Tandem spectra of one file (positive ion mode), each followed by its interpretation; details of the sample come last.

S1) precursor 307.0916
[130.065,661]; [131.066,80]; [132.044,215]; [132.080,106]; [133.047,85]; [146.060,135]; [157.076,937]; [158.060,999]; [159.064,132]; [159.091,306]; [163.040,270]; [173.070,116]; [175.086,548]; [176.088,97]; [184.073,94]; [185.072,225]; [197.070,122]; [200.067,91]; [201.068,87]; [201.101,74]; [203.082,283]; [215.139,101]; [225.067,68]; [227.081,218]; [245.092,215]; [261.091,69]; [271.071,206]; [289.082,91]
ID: Likely formula C14H14N2O6 ([M+H]+, ion C14H15N2O6+). Confidence 0.92. RT = 32 s.
Peak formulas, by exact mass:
  130.065: C9H8N+
  132.044: C8H6NO+
  132.080: C9H10N+
  146.060: C9H8NO+
  157.076: C10H9N2+
  158.060: C10H8NO+
  159.091: C10H11N2+
  173.070: C10H9N2O+
  175.086: C10H11N2O+
  185.072: C11H9N2O+
  197.070: C12H9N2O+
  201.101: C12H13N2O+
  203.082: C11H11N2O2+
  225.067: C13H9N2O2+ (CH6O4 lost)
  227.081: C13H11N2O2+ (CH4O4 lost)
  245.092: C13H13N2O3+ (CH2O3 lost)
  271.071: C14H11N2O4+ (2 H2O lost)
  289.082: C14H13N2O5+ (H2O lost)

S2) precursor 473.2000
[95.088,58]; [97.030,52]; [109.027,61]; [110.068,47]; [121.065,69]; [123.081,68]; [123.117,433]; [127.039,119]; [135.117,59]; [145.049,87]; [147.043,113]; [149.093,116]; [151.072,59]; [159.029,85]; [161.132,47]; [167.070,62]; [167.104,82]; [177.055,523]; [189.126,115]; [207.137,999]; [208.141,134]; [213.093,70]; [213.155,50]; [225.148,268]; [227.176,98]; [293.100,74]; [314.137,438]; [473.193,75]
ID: The ion is C22H33O11+. Confidence 0.92. RT = 149 s.
Peak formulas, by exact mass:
  121.065: C8H9O+
  123.081: C8H11O+
  123.117: C9H15+
  127.039: C6H7O3+
  135.117: C10H15+
  145.049: C6H9O4+
  147.043: C9H7O2+
  159.029: C6H7O5+
  161.132: C12H17+
  167.070: C9H11O3+
  177.055: C10H9O3+
  189.126: C13H17O+
  207.137: C13H19O2+
  225.148: C13H21O3+
  293.100: C15H17O6+
  314.137: C15H22O7+•

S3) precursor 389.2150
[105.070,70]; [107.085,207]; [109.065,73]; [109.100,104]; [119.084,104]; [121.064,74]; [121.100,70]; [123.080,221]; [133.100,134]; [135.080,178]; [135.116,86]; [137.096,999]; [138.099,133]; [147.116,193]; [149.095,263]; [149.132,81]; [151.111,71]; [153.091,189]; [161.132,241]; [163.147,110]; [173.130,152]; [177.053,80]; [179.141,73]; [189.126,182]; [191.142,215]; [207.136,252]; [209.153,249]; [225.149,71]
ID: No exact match. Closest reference: 2-Cyclohexen-1-one, 4-[(1E)-3-(beta-D-glucopyranosyloxy)-4-hydroxy-1-buten-1-yl]-3,5,5-trimethyl-, (4R)-, CC1=C(C=CC(CO)OC2OC(CO)C(O)C(O)C2O)C(C)(C)CC(=O)C1 ([M+H]+ 387.2013), shifted by +2.0157 (+H2). So [M+H]+ of C19H32O8. The scaffold is a hypothesis. RT = 153 s.
Peak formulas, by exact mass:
  105.070: C8H9+
  107.085: C8H11+
  109.065: C7H9O+
  109.100: C8H13+
  121.064: C8H9O+
  121.100: C9H13+
  123.080: C8H11O+
  133.100: C10H13+
  135.080: C9H11O+
  135.116: C10H15+
  137.096: C9H13O+
  147.116: C11H15+
  149.095: C10H13O+
  149.132: C11H17+
  151.111: C10H15O+
  153.091: C9H13O2+
  161.132: C12H17+
  163.147: C12H19+
  189.126: C13H17O+
  191.142: C13H19O+
  209.153: C13H21O2+
  225.149: C13H21O3+

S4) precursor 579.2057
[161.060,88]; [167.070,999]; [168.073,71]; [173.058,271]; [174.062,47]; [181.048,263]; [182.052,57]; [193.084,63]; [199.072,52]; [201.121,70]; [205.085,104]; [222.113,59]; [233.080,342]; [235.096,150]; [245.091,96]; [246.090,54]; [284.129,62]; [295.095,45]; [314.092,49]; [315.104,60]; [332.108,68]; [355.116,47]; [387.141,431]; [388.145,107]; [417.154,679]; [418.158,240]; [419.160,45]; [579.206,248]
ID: The ion is C28H35O13+. Likely class: Lignan glycosides. Confidence 1.00. RT = 157 s.
Candidates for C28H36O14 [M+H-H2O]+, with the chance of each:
  COc1cc(C2OCC3(OC4OC(CO)C(O)C(O)C4O)C(c4cc(OC)c(O)c(OC)c4)OCC23)cc(OC)c1O: 0.15
  none of these: 0.85
Peak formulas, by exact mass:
  161.060: C10H9O2+
  167.070: C9H11O3+
  181.048: C9H9O4+
  205.085: C12H13O3+
  233.080: C13H13O4+
  235.096: C13H15O4+
  295.095: C18H15O4+
  315.104: C21H15O3+
  355.116: C20H19O6+
  387.141: C21H23O7+
  417.154: C22H25O8+
  579.206: C28H35O13+ precursor

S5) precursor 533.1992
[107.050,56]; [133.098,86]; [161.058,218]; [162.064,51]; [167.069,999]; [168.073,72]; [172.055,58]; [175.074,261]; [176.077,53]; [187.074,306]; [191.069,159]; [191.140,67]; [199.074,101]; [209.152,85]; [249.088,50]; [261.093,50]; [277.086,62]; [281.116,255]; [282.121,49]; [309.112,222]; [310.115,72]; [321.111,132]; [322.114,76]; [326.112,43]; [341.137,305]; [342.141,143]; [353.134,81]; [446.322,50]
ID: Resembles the [M+H-H2O]+ spectrum of Dehydrodiconiferyl alcohol 4-O-beta-D-glucopyranoside (COc1cc(C2Oc3c(OC)cc(C=CCO)cc3C2CO)ccc1OC1OC(CO)C(O)C(O)C1O, m/z 503.1912); the precursor differs by +CH2O. That gives C27H33O11+. Treat the relationship as a lead only. RT = 170 s.
Peak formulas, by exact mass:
  161.058: C10H9O2+
  167.069: C9H11O3+
  175.074: C11H11O2+
  187.074: C12H11O2+
  191.069: C11H11O3+
  199.074: C13H11O2+
  277.086: C18H13O3+
  281.116: C18H17O3+
  309.112: C19H17O4+
  321.111: C20H17O4+
  341.137: C20H21O5+

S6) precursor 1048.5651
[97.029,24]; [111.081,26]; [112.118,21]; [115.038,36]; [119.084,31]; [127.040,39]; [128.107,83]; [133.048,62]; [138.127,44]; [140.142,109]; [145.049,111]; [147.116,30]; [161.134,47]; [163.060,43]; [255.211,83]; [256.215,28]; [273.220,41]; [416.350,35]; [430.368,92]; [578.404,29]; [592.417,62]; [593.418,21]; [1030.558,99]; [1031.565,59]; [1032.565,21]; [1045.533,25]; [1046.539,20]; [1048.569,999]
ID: Likely formula C51H85NO21 ([M+H]+, ion C51H86NO21+). Confidence 0.92. RT = 218 s.
Candidates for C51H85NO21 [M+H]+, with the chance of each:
  CC1CCC2(OC3CC4C5CCC6CC(OC7OC(CO)C(OC8OC(CO)C(O)C(OC9OCC(O)C(O)C9O)C8OC8OC(CO)C(O)C(O)C8O)C(O)C7O)CCC6(C)C5CCC4(C)C3C2C)N(C)C1 (in silico): 0.14
  CC1CCC2(OC3CC4C5CCC6CC(OC7OC(CO)C(OC8OC(CO)C(O)C(O)C8OC8OCC(O)C(O)C8OC8OC(CO)C(O)C(O)C8O)C(O)C7O)CCC6(C)C5CCC4(C)C3C2C)N(C)C1 (in silico): 0.03
  none of these: 0.83
Peak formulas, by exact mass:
  97.029: C5H5O2+
  111.081: C7H11O+
  115.038: C5H7O3+
  128.107: C7H14NO+
  138.127: C9H16N+
  140.142: C9H18N+
  145.049: C6H9O4+
  147.116: C11H15+
  163.060: C6H11O5+
  255.211: C19H27+
  273.220: C19H29O+
  430.368: C28H48NO2+
  578.404: C33H56NO7+
  1030.558: C51H84NO20+ (H2O lost)
  1031.565: C51H85NO20+•
  1048.569: C51H86NO21+ precursor

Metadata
Sample origin: Solanum lycopersicum
Instrument: maXis
Run details: material: petiole; method: maXis QTOF, C18, positive mode
Title: 3D Nightshade MaXis
